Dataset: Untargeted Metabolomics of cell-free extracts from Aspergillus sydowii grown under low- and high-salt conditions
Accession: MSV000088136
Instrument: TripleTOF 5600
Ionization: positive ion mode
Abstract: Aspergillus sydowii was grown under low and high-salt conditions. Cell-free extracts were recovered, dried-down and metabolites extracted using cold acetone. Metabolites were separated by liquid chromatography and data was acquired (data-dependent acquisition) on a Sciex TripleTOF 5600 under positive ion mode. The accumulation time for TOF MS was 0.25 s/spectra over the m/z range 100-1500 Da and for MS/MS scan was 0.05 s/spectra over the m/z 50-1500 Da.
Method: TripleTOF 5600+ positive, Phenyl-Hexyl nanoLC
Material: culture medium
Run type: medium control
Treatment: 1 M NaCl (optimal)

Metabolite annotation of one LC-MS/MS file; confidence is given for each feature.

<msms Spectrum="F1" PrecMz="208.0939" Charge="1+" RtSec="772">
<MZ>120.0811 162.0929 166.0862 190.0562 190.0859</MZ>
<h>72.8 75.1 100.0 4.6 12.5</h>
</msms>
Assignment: N-acetylphenylalanine, CC(=O)NC(Cc1ccccc1)C(=O)O; C11H13NO3, [M+H]+. No standard was run. Likely class: Carboxylic acids and derivatives.
Peak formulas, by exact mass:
- 120.0811 C8H10N+ phenylalanine immonium
- 162.0929 C10H12NO+ loss of CH2O2
- 166.0862 C9H12NO2+ loss of C2H2O
- 190.0859 C11H12NO2+ loss of H2O
Ranked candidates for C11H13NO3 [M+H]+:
- 0.92 N-acetylphenylalanine, CC(=O)NC(Cc1ccccc1)C(=O)O
- 0.08 none of these

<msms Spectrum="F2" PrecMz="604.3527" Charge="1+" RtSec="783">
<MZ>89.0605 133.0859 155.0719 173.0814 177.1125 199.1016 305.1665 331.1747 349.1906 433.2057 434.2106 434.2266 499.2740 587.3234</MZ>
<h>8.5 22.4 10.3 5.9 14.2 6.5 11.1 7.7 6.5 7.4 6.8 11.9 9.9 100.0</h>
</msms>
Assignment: C26H54NO14+; most likely C26H50O14 as [M+NH4]+. No structure assigned.
Peak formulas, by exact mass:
- 89.0605 C4H9O2+
- 133.0859 C6H13O3+
- 155.0719 C8H11O3+
- 173.0814 C8H13O4+
- 177.1125 C8H17O4+
- 434.2266 C16H36NO12+
- 499.2740 C22H43O12+
- 587.3234 C26H51O14+ loss of NH3

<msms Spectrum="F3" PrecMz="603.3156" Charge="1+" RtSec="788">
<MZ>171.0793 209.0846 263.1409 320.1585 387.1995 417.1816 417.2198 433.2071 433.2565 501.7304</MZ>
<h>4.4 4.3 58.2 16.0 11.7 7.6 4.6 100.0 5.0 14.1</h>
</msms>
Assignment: C29H43N6O8+; most likely C29H42N6O8 as [M+H]+. No structure assigned. Likely class: Carboxylic acids and derivatives.
Peak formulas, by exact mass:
- 263.1409 C14H19N2O3+
- 417.1816 C20H25N4O6+

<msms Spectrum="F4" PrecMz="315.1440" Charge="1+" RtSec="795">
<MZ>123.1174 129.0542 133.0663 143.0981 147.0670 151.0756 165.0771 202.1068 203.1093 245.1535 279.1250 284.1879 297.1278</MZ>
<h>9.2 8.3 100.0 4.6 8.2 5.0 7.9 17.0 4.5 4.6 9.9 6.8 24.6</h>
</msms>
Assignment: C15H23O7+; most likely C15H22O7 as [M+H]+. No structure assigned. Likely class: Benzene and substituted derivatives.
Peak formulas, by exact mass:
- 123.1174 C9H15+
- 129.0542 C6H9O3+
- 133.0663 C9H9O+
- 147.0670 C6H11O4+
- 151.0756 C9H11O2+
- 165.0771 C6H13O5+
- 279.1250 C15H19O5+ loss of 2 H2O
Ranked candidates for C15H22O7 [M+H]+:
- 0.29 [(2S,3R,4R,5R)-2,3,4,5,6-pentahydroxyhexyl] 4-ethylbenzoate, CCc1ccc(C(=O)OCC(O)C(O)C(O)C(O)CO)cc1
- 0.71 none of these

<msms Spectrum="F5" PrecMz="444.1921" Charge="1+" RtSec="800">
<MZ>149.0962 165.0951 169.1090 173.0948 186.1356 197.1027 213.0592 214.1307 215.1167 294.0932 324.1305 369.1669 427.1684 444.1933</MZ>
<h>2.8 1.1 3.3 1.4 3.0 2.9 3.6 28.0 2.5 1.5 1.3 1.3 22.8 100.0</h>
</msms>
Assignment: C18H30N5O6S+; most likely C18H29N5O6S as [M+H]+. No structure assigned. Likely class: Carboxylic acids and derivatives.
Peak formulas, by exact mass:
- 149.0962 C10H13O+
- 165.0951 C7H17O2S+
- 169.1090 C7H13N4O+
- 173.0948 C7H13N2O3+
- 186.1356 C7H16N5O+
- 213.0592 C10H13O3S+
- 214.1307 C8H16N5O2+
- 294.0932 C13H16N3O3S+
- 427.1684 C18H27N4O6S+ loss of NH3
- 444.1933 C18H30N5O6S+ (precursor)

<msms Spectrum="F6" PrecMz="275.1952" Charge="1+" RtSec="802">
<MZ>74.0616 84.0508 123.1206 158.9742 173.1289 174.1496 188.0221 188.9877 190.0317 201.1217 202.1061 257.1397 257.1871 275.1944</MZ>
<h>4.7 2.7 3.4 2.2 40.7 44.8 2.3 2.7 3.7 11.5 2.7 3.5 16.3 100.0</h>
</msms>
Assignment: C13H27N2O4+; most likely C13H26N2O4 as [M+H]+. No structure assigned. Likely class: Carboxylic acids and derivatives.
Peak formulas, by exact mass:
- 74.0616 C3H8NO+
- 173.1289 C8H17N2O2+
- 174.1496 C9H20NO2+
- 202.1061 C9H16NO4+ loss of C4H11N
- 257.1871 C13H25N2O3+ loss of H2O

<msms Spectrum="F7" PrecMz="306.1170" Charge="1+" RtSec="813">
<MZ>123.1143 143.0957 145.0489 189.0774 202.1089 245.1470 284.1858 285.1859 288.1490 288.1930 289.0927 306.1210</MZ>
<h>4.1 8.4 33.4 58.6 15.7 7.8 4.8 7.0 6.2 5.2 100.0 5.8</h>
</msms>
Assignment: C12H20NO8+; most likely C12H16O8 as [M+NH4]+. No structure assigned. Likely class: Carboxylic acids and derivatives.
Peak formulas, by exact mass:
- 145.0489 C6H9O4+
- 189.0774 C8H13O5+
- 202.1089 C9H16NO4+
- 289.0927 C12H17O8+ loss of NH3
- 306.1210 C12H20NO8+ (precursor)
Ranked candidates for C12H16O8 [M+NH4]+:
- 0.12 1,4,9,12-tetraoxacyclohexadecane-5,8,13,16-tetrone, O=C1CCC(=O)OCCOC(=O)CCC(=O)OCCO1
- 0.04 CC1OC(=O)C(C)OC(=O)C(C)OC(=O)C(C)OC1=O (in silico)
- 0.84 none of these

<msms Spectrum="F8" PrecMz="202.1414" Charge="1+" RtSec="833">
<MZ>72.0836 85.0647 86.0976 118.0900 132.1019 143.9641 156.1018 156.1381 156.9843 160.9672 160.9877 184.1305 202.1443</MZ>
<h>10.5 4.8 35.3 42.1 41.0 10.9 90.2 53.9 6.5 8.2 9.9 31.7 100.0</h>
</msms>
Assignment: C10H20NO3+; most likely C10H19NO3 as [M+H]+. No structure assigned. Likely class: Carboxylic acids and derivatives.
Peak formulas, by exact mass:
- 85.0647 C5H9O+
- 86.0976 C5H12N+
- 132.1019 C6H14NO2+ loss of C4H6O
- 156.1018 C8H14NO2+ loss of C2H6O
- 156.1381 C9H18NO+ loss of CH2O2
- 202.1443 C10H20NO3+ (precursor)

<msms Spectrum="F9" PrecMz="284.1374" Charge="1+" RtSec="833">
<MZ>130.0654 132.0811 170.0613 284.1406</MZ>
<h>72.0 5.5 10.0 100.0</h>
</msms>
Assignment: cyclo(L-Trp-L-Pro), O=C1NC(Cc2c[nH]c3ccccc23)C(=O)N2CCCC12 or a close isomer (C16H17N3O2, [M+H]+). Likely class: Carboxylic acids and derivatives.
Peak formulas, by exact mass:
- 130.0654 C9H8N+
- 132.0811 C9H10N+
- 170.0613 C11H8NO+
- 284.1406 C16H18N3O2+ (precursor)
Ranked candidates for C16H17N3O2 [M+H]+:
- 0.98 cyclo(L-Trp-L-Pro), O=C1NC(Cc2c[nH]c3ccccc23)C(=O)N2CCCC12
- 0.02 none of these

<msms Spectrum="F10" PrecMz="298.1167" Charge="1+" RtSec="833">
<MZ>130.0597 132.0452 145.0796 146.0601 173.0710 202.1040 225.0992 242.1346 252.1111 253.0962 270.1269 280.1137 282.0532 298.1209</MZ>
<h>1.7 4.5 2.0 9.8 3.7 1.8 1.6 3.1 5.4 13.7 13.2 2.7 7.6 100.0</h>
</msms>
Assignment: The ion is C16H16N3O3+.
Peak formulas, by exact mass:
- 132.0452 C8H6NO+
- 146.0601 C9H8NO+
- 173.0710 C10H9N2O+
- 253.0962 C15H13N2O2+ loss of CH3NO
- 270.1269 C15H16N3O2+ loss of CO
- 298.1209 C16H16N3O3+ (precursor)

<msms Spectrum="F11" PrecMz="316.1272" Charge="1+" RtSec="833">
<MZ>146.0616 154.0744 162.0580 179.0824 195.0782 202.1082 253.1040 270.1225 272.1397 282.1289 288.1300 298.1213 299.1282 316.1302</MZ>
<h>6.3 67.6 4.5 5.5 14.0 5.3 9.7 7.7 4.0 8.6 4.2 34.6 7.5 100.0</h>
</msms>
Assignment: C16H18N3O4+; most likely C16H17N3O4 as [M+H]+. No structure assigned.
Peak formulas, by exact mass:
- 146.0616 C9H8NO+
- 179.0824 C9H11N2O2+
- 195.0782 C9H11N2O3+
- 270.1225 C15H16N3O2+ loss of CH2O2
- 272.1397 C15H18N3O2+ loss of CO2
- 298.1213 C16H16N3O3+ loss of H2O
- 316.1302 C16H18N3O4+ (precursor)
Ranked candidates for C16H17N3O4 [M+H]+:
- 0.11 Asperochramide D, O=C1NC(CC2(O)C(=O)Nc3ccccc32)C(=O)N2CCCC12
- 0.89 none of these

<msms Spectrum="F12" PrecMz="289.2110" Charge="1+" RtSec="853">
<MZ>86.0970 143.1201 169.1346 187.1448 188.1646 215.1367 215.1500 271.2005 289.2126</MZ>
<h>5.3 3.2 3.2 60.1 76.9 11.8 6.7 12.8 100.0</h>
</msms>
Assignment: C14H29N2O4+; most likely C14H28N2O4 as [M+H]+. No structure assigned. Likely class: Carboxylic acids and derivatives.
Peak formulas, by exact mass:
- 86.0970 C5H12N+
- 143.1201 C7H15N2O+
- 169.1346 C9H17N2O+
- 187.1448 C9H19N2O2+
- 188.1646 C10H22NO2+
- 271.2005 C14H27N2O3+ loss of H2O
- 289.2126 C14H29N2O4+ (precursor)

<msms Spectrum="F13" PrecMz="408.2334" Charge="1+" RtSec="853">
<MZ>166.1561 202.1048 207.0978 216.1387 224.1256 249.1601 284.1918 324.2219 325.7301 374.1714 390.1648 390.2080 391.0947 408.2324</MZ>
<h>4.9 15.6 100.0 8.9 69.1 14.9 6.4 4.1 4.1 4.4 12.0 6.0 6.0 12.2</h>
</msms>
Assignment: The ion is C20H35NNaO6+. Another ion of the same compound would help confirm this.
Peak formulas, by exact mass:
- 166.1561 C9H21NNa+
- 202.1048 C7H17NNaO4+
- 207.0978 C10H16NaO3+
- 224.1256 C10H19NNaO3+
- 324.2219 C18H30NO4+ loss of C2H5NaO2

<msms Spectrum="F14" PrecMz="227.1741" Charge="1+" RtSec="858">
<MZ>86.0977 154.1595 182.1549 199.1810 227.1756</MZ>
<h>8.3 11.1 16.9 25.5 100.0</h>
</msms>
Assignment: The ion is C12H23N2O2+. Likely class: Carboxylic acids and derivatives. Possibly formed in the source.
Peak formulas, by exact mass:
- 86.0977 C5H12N+
- 154.1595 C10H20N+ loss of C2H3NO2
- 182.1549 C11H20NO+ loss of CH3NO
- 199.1810 C11H23N2O+ loss of CO
- 227.1756 C12H23N2O2+ (precursor)

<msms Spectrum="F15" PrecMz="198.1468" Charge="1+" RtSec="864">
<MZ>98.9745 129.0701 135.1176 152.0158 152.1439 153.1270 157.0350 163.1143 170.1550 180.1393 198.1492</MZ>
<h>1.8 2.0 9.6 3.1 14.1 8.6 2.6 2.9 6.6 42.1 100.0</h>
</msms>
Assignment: The ion is C11H20NO2+.
Peak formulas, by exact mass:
- 135.1176 C10H15+ loss of CH5NO2
- 152.1439 C10H18N+ loss of CH2O2
- 153.1270 C10H17O+ loss of CH3NO
- 163.1143 C11H15O+ loss of H2O + NH3
- 170.1550 C10H20NO+ loss of CO
- 180.1393 C11H18NO+ loss of H2O
- 198.1492 C11H20NO2+ (precursor)
Ranked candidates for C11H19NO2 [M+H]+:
- 0.15 azacyclododecane-2,12-dione, O=C1CCCCCCCCCC(=O)N1
- 0.85 none of these

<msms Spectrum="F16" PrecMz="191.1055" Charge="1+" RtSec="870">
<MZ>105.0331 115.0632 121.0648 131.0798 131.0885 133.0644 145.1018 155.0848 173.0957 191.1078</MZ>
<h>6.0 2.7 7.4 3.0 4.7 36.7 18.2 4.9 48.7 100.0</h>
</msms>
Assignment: C12H15O2+; most likely C12H14O2 as [M+H]+. No structure assigned.
Peak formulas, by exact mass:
- 105.0331 C7H5O+ loss of C5H10O
- 121.0648 C8H9O+ loss of C4H6O
- 133.0644 C9H9O+ loss of C3H6O
- 145.1018 C11H13+ loss of CH2O2
- 155.0848 C12H11+ loss of 2 H2O
- 173.0957 C12H13O+ loss of H2O
- 191.1078 C12H15O2+ (precursor)
Ranked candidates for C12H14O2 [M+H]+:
- 0.13 1-phenylhexane-1,5-dione, CC(=O)CCCC(=O)c1ccccc1
- 0.87 none of these

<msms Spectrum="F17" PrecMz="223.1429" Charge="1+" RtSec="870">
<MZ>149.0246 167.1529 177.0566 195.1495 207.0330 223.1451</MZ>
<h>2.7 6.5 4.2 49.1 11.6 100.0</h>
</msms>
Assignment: The ion is C12H19N2O2+.
Peak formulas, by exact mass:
- 195.1495 C11H19N2O+ loss of CO
- 223.1451 C12H19N2O2+ (precursor)

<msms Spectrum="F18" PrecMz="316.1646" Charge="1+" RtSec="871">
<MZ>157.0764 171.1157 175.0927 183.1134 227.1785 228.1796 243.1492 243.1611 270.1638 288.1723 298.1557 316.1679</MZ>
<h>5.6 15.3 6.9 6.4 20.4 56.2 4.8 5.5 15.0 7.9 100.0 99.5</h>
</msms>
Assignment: C17H22N3O3+; most likely C17H21N3O3 as [M+H]+. No structure assigned.
Peak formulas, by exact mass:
- 157.0764 C10H9N2+
- 183.1134 C9H15N2O2+
- 243.1492 C15H19N2O+ loss of C2H3NO2
- 270.1638 C16H20N3O+ loss of CH2O2
- 288.1723 C16H22N3O2+ loss of CO
- 298.1557 C17H20N3O2+ loss of H2O
- 316.1679 C17H22N3O3+ (precursor)
Ranked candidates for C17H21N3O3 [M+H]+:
- 0.22 CC(C)CC1NC(=O)C2CC3(O)c4ccccc4NC3N2C1=O
- 0.05 CCC(C)C1NC(=O)C2CC3(O)c4ccccc4NC3N2C1=O (in silico)
- 0.73 none of these

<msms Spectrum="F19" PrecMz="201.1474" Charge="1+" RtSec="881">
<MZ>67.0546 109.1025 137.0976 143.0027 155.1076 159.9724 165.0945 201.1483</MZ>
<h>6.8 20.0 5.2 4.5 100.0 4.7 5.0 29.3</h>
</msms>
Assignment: C11H21O3+; most likely C11H20O3 as [M+H]+. No structure assigned.
Peak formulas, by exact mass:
- 67.0546 C5H7+
- 109.1025 C8H13+ loss of C3H8O3
- 137.0976 C9H13O+ loss of C2H8O2
- 155.1076 C9H15O2+ loss of C2H6O
- 201.1483 C11H21O3+ (precursor)

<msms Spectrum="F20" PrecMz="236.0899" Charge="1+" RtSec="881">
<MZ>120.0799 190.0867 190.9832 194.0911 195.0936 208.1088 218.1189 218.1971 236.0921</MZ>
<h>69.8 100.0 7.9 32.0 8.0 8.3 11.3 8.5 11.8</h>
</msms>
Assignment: C12H14NO4+; most likely C12H13NO4 as [M+H]+. No structure assigned. Likely class: Carboxylic acids and derivatives.
Peak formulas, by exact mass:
- 120.0799 C8H10N+
- 190.0867 C11H12NO2+ loss of CH2O2
- 236.0921 C12H14NO4+ (precursor)
Ranked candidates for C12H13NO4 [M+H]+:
- 0.30 2-(2-oxopropanoylamino)-3-phenylpropanoic acid, CC(=O)C(=O)NC(Cc1ccccc1)C(=O)O
- 0.09 2-[[(2S)-oxirane-2-carbonyl]amino]-3-phenylpropanoic acid, O=C(O)C(Cc1ccccc1)NC(=O)C1CO1
- 0.61 none of these

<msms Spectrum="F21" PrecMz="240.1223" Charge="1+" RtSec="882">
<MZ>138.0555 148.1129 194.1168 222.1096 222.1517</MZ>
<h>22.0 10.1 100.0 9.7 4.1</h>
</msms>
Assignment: C12H18NO4+; most likely C12H17NO4 as [M+H]+. No structure assigned.
Peak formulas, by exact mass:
- 138.0555 C7H8NO2+
- 148.1129 C10H14N+ loss of C2H4O4
- 194.1168 C11H16NO2+ loss of CH2O2

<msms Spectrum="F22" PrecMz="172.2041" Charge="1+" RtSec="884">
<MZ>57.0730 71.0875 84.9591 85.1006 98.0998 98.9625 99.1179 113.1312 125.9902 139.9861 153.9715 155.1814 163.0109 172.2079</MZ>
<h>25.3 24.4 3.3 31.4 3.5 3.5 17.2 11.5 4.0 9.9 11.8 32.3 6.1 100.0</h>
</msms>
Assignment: The ion is C11H26N+. Likely class: Organonitrogen compounds.
Peak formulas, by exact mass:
- 71.0875 C5H11+
- 85.1006 C6H13+ loss of C5H13N
- 99.1179 C7H15+ loss of C4H11N
- 113.1312 C8H17+ loss of C3H9N
- 155.1814 C11H23+ loss of NH3
- 172.2079 C11H26N+ (precursor)

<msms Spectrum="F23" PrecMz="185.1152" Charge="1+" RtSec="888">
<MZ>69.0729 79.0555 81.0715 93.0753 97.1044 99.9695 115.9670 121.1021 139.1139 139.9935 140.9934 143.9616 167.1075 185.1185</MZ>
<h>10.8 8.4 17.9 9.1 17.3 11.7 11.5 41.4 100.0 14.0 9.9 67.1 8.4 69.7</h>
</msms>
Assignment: The ion is C10H17O3+. Likely class: Lactones.
Peak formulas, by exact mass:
- 79.0555 C6H7+
- 81.0715 C6H9+
- 121.1021 C9H13+ loss of CH2O2 + H2O
- 139.1139 C9H15O+ loss of CH2O2
- 167.1075 C10H15O2+ loss of H2O
- 185.1185 C10H17O3+ (precursor)

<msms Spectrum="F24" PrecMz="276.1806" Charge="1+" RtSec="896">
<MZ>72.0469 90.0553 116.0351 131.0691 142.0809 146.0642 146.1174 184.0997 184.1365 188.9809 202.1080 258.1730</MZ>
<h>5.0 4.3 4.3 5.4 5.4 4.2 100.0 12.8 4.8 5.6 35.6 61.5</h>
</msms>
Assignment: C13H26NO5+; most likely C13H25NO5 as [M+H]+. No structure assigned. Likely class: Carboxylic acids and derivatives.
Peak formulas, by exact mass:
- 90.0553 C3H8NO2+
- 116.0351 C4H6NO3+
- 131.0691 C6H11O3+
- 146.1174 C7H16NO2+
- 202.1080 C9H16NO4+ loss of C4H10O
- 258.1730 C13H24NO4+ loss of H2O
Ranked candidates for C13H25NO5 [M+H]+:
- 0.30 CC(C)COC(=O)CCNC(=O)C(O)C(C)(C)CO
- 0.30 CCCCOC(=O)CCNC(=O)C(O)C(C)(C)CO
- 0.40 none of these

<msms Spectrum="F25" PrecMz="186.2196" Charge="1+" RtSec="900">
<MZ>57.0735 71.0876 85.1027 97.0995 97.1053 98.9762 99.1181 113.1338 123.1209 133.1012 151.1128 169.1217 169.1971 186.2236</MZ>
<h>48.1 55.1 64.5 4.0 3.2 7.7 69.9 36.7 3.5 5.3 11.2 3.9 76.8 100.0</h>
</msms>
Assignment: The ion is C12H28N+.
Peak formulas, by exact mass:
- 71.0876 C5H11+
- 85.1027 C6H13+
- 99.1181 C7H15+ loss of C5H13N
- 113.1338 C8H17+ loss of C4H11N
- 169.1971 C12H25+ loss of NH3
- 186.2236 C12H28N+ (precursor)

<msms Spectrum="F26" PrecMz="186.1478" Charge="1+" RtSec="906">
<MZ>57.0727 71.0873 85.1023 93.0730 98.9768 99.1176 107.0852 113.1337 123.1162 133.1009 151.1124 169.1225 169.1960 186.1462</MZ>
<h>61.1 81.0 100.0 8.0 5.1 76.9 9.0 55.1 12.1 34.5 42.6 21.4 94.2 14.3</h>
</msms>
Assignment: The ion is C10H20NO2+.
Peak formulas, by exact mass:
- 71.0873 C5H11+
- 85.1023 C6H13+
- 99.1176 C7H15+ loss of C3H5NO2
- 107.0852 C8H11+ loss of C2H9NO2
- 113.1337 C8H17+ loss of C2H3NO2
- 123.1162 C9H15+ loss of CH5NO2
- 133.1009 C10H13+ loss of 2 H2O + NH3
- 151.1124 C10H15O+ loss of H2O + NH3
- 169.1225 C10H17O2+ loss of NH3

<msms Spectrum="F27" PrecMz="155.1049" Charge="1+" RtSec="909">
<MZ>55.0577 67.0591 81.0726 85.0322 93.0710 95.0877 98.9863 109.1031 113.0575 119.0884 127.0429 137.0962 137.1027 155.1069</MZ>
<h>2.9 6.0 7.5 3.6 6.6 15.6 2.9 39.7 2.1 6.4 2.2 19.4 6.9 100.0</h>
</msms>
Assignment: C9H15O2+; most likely C9H14O2 as [M+H]+. No structure assigned. Likely class: Lactones.
Peak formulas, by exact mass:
- 93.0710 C7H9+ loss of C2H6O2
- 95.0877 C7H11+ loss of C2H4O2
- 109.1031 C8H13+ loss of CH2O2
- 137.0962 C9H13O+ loss of H2O
- 155.1069 C9H15O2+ (precursor)
Ranked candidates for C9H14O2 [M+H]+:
- 0.17 Octahydrocoumarin, trans-(-)-, O=C1CCC2CCCCC2O1
- 0.17 5-pent-1-enyloxolan-2-one, CCCC=CC1CCC(=O)O1
- 0.05 5-(3-methylbut-1-enyl)oxolan-2-one, CC(C)C=CC1CCC(=O)O1
- 0.03 5-(2,2-dimethylcyclopropyl)oxolan-2-one, CC1(C)CC1C1CCC(=O)O1
- 0.58 none of these

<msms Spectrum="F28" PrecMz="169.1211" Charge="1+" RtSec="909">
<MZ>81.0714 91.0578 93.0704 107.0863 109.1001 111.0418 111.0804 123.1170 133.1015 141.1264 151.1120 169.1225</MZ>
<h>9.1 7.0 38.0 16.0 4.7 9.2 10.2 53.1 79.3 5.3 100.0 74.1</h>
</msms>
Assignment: C10H17O2+; most likely C10H16O2 as [M+H]+. No structure assigned.
Peak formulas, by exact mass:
- 81.0714 C6H9+ loss of C4H8O2
- 93.0704 C7H9+ loss of C3H8O2
- 107.0863 C8H11+ loss of C2H6O2
- 109.1001 C8H13+ loss of C2H4O2
- 111.0804 C7H11O+ loss of C3H6O
- 123.1170 C9H15+ loss of CH2O2
- 133.1015 C10H13+ loss of 2 H2O
- 141.1264 C9H17O+ loss of CO
- 151.1120 C10H15O+ loss of H2O
- 169.1225 C10H17O2+ (precursor)

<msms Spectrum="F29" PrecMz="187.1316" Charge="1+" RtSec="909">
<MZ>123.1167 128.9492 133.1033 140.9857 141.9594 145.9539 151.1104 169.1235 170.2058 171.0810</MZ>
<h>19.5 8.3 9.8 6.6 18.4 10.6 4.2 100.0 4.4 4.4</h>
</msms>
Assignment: C10H19O3+; most likely C10H18O3 as [M+H]+. No structure assigned.
Peak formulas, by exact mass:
- 123.1167 C9H15+ loss of CH2O2 + H2O
- 133.1033 C10H13+ loss of 3 H2O
- 169.1235 C10H17O2+ loss of H2O
Ranked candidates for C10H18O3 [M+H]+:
- 0.26 10-oxocapric acid, O=CCCCCCCCCC(=O)O
- 0.09 9-oxo capric acid, CC(=O)CCCCCCCC(=O)O
- 0.06 4-Oxodecanoic acid, CCCCCCC(=O)CCC(=O)O
- 0.59 none of these

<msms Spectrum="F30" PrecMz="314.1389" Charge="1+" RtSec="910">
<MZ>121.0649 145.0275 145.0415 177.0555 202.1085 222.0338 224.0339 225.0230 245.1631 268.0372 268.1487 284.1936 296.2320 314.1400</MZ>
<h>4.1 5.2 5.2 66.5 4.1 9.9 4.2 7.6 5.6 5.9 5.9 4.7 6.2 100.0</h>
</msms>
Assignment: The ion is C18H20NO4+.
Peak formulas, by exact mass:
- 121.0649 C8H9O+
- 145.0275 C9H5O2+
- 177.0555 C10H9O3+
- 314.1400 C18H20NO4+ (precursor)

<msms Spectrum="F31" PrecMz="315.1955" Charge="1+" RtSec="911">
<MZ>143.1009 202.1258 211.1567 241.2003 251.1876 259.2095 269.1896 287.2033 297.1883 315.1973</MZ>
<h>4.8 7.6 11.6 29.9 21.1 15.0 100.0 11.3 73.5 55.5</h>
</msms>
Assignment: The ion is C20H27O3+.
Peak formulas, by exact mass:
- 259.2095 C18H27O+ loss of C2O2
- 269.1896 C19H25O+ loss of CH2O2
- 287.2033 C19H27O2+ loss of CO
- 297.1883 C20H25O2+ loss of H2O
- 315.1973 C20H27O3+ (precursor)

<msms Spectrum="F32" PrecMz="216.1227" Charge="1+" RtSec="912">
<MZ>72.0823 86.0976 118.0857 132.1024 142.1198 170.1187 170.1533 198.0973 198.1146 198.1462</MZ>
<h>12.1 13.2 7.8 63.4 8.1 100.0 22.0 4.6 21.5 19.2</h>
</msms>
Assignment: C10H18NO4+; most likely C10H17NO4 as [M+H]+. No structure assigned. Likely class: Carboxylic acids and derivatives.
Peak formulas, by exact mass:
- 72.0823 C4H10N+
- 86.0976 C5H12N+
- 118.0857 C5H12NO2+ loss of C5H6O2
- 132.1024 C6H14NO2+ loss of C4H4O2
- 170.1187 C9H16NO2+ loss of CH2O2
- 198.1146 C10H16NO3+ loss of H2O

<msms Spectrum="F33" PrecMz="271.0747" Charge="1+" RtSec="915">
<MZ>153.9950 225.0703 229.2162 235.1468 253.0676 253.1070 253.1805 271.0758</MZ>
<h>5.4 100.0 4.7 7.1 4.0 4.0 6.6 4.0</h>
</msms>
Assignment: C11H15N2O4S+; most likely C11H14N2O4S as [M+H]+. No structure assigned. Likely class: Carboxylic acids and derivatives.
Peak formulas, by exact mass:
- 153.9950 C6H4NO2S+
- 225.0703 C10H13N2O2S+ loss of CH2O2
- 253.0676 C11H13N2O3S+ loss of H2O
- 271.0758 C11H15N2O4S+ (precursor)
Ranked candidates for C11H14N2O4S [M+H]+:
- 0.13 3-methyl-2-[(2-nitrophenyl)sulfanylamino]butanoic acid, CC(C)C(NSc1ccccc1[N+](=O)[O-])C(=O)O
- 0.07 CC(C)C(NC(=O)c1cc(C(N)=O)cs1)C(=O)O
- 0.80 none of these
